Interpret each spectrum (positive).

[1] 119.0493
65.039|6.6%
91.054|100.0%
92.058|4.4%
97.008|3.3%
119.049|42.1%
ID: Ion formula C8H7O+; adduct and structure open. May be an in-source fragment. Retention time: 22 s.
Peaks: 119.049 = C8H7O+ (precursor); 91.054 = C7H7+ loss of CO; 65.039 = C5H5+ loss of C3H2O

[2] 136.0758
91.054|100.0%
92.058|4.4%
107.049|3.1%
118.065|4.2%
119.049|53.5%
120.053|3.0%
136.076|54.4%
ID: Ion formula C8H10NO+; adduct and structure open. May be an in-source fragment. Retention time: 21 s.
Peaks: 136.076 = C8H10NO+ (precursor); 119.049 = C8H7O+ loss of NH3; 118.065 = C8H8N+ loss of H2O; 91.054 = C7H7+ loss of CH3NO

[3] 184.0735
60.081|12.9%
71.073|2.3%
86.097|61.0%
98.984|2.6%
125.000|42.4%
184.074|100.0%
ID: Phosphocholine, C5H15NO4P, [M]+, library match (level 2). SMILES C[N+](C)(C)CCOP(=O)(O)O. (Organic nitrogen compounds / Organonitrogen compounds). Retention time: 16 s.
Peaks: 184.074 = C5H15NO4P+ (precursor); 125.000 = C2H6O4P+ loss of C3H9N; 98.984 = H4O4P+ loss of C5H11N; 86.097 = C5H12N+ loss of H3PO4; 60.081 = C3H10N+ protonated trimethylamine

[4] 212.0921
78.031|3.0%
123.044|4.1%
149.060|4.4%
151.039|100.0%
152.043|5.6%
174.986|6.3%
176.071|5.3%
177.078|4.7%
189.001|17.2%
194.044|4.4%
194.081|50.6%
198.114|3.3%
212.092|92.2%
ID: Likely formula C10H13NO4 ([M+H]+, ion C10H14NO4+). Retention time: 18 s.
Ranked candidates for C10H13NO4 [M+H]+: Bryonamide B, COc1cc(C(=O)NCCO)ccc1O (0.18); 2-(2-aminoethoxy)-3-methoxybenzoic acid, COc1cccc(C(=O)O)c1OCCN (0.05); none of these (0.77)
Peaks: 212.092 = C10H14NO4+ (precursor); 194.081 = C10H12NO3+ loss of H2O; 176.071 = C10H10NO2+ loss of 2 H2O; 151.039 = C8H7O3+ loss of C2H7NO; 149.060 = C9H9O2+ loss of CH5NO2; 123.044 = C7H7O2+ loss of C3H7NO2

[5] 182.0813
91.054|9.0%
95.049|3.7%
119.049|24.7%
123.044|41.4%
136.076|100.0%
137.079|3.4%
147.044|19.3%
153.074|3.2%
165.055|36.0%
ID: Putatively Tyrosine (C9H11NO3, [M+H]+): NC(Cc1ccc(O)cc1)C(=O)O. Retention time: 21 s.
Peaks: 165.055 = C9H9O3+ loss of NH3; 147.044 = C9H7O2+ loss of H2O + NH3; 136.076 = C8H10NO+ loss of CH2O2; 123.044 = C7H7O2+ loss of C2H5NO; 119.049 = C8H7O+ loss of CH5NO2; 95.049 = C6H7O+ loss of C3H5NO2; 91.054 = C7H7+ loss of C2H5NO3

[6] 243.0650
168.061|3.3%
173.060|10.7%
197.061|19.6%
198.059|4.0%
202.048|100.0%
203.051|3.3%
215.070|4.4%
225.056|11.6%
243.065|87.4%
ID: Unassigned. Retention time: 24 s.

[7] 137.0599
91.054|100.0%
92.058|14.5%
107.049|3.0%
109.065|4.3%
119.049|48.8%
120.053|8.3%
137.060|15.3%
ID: Ion formula C8H9O2+; adduct and structure open. May be an in-source fragment. Retention time: 20 s.
Peaks: 137.060 = C8H9O2+ (precursor); 119.049 = C8H7O+ loss of H2O; 109.065 = C7H9O+ loss of CO; 91.054 = C7H7+ loss of CH2O2

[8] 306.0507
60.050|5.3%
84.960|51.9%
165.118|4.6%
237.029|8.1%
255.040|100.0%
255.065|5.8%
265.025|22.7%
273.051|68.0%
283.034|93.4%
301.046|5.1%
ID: Unassigned. Retention time: 39 s.

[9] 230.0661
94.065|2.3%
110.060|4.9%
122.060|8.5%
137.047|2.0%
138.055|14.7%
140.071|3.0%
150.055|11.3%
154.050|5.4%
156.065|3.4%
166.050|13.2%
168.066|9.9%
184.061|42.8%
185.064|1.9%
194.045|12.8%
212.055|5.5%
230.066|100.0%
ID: Ion formula C9H12NO6+; adduct and structure open. Retention time: 20 s.
Peaks: 230.066 = C9H12NO6+ (precursor); 212.055 = C9H10NO5+ loss of H2O; 194.045 = C9H8NO4+ loss of 2 H2O; 184.061 = C8H10NO4+ loss of CH2O2; 168.066 = C8H10NO3+ loss of CH2O3; 166.050 = C8H8NO3+ loss of CH2O2 + H2O; 156.065 = C7H10NO3+ loss of C2H2O3; 154.050 = C7H8NO3+ loss of C2H4O3; 150.055 = C8H8NO2+ loss of CH4O4; 140.071 = C7H10NO2+ loss of C2H2O4; 138.055 = C7H8NO2+ loss of C2H4O4; 122.060 = C7H8NO+; 110.060 = C6H8NO+; 94.065 = C6H8N+

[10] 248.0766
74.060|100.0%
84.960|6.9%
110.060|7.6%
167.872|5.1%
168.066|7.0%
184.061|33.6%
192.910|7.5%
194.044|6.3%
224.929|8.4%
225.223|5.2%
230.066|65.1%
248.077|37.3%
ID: Ion formula probably C9H14NO7+. Retention time: 19 s.
Peaks: 248.077 = C9H14NO7+ (precursor); 230.066 = C9H12NO6+ loss of H2O; 184.061 = C8H10NO4+ loss of CH2O2 + H2O; 168.066 = C8H10NO3+ loss of CH4O4; 110.060 = C6H8NO+; 74.060 = C3H8NO+

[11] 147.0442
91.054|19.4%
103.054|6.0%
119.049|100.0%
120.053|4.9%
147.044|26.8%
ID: Ion formula C9H7O2+; adduct and structure open. May be an in-source fragment. Retention time: 22 s.
Peaks: 147.044 = C9H7O2+ (precursor); 119.049 = C8H7O+ loss of CO; 103.054 = C8H7+ loss of CO2; 91.054 = C7H7+ loss of C2O2

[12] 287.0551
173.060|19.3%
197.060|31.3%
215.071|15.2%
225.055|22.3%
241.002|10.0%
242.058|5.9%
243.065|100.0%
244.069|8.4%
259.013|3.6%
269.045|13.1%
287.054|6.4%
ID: Ion formula C15H11O6+; adduct and structure open. Retention time: 23 s.
Peaks: 287.054 = C15H11O6+ (precursor); 269.045 = C15H9O5+ loss of H2O; 243.065 = C14H11O4+ loss of CO2; 225.055 = C14H9O3+ loss of CH2O3; 215.071 = C13H11O3+ loss of C2O3; 197.060 = C13H9O2+ loss of C2H2O4; 173.060 = C11H9O2+

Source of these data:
Instrument: Q Exactive
Preparation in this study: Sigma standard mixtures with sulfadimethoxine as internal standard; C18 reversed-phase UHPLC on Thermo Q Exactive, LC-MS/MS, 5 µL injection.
Run type: standard
Method: C18 reversed-phase UHPLC, Q Exactive, LC-MS/MS
Material: Sigma chemical standard mixture
Title: ONR - Primary - Standards
